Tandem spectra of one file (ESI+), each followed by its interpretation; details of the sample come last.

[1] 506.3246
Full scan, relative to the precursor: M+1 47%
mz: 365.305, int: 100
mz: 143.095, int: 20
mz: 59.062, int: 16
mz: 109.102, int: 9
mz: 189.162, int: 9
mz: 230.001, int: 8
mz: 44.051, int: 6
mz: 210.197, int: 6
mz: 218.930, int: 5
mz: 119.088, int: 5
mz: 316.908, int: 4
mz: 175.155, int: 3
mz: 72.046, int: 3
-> [M+H]+ of LPE 20:2, C25H48NO7P (rule-based lipid annotation). It comes off at 88 s. Energy setting: 20.
Assigned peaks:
- 44.051 C2H6N+
- 109.102 C8H13+
- 189.162 C14H21+
- 365.305 C23H41O3+

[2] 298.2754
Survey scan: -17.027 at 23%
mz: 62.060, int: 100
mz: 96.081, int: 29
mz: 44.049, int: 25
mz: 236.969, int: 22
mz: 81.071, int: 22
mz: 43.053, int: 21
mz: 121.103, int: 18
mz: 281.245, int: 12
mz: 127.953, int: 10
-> Level 3: NAE 16:1 | C18H35NO2 | [M+H]+. The chain is known only by its carbons and double bonds. It comes off at 152 s. Energy setting: 20.
Assigned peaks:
- 43.053 C3H7+
- 44.049 C2H6N+
- 62.060 C2H8NO+
- 81.071 C6H9+
- 96.081 C6H10N+
- 281.245 C18H33O2+

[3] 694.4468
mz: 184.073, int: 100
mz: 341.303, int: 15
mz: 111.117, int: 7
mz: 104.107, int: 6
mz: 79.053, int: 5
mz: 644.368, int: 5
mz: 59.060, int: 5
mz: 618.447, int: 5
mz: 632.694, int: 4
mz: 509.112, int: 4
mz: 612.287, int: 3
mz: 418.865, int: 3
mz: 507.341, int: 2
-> Lipid: PC 30:6 (C38H64NO8P, [M+H]+). It comes off at 150 s. Energy setting: 20.
Assigned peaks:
- 79.053 C6H7+
- 104.107 C5H14NO+
- 111.117 C8H15+
- 184.073 C5H15NO4P+
- 341.303 C21H41O3+

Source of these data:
Source given for the study: Mesocricetus auratus
Acquired on: Agilent 6545 QTOF
Sample: chromatography: Reversed phase; Agilent InfinityLab Poroshell 120 EC-C18 (100 x 3mm,2.7um); material: Brain
Data set: Advanced Lipidomics Using UHPLC-ESI-QTOF-MS/MS Reveals Novel Lipids in Hibernating Syrian Hamsters
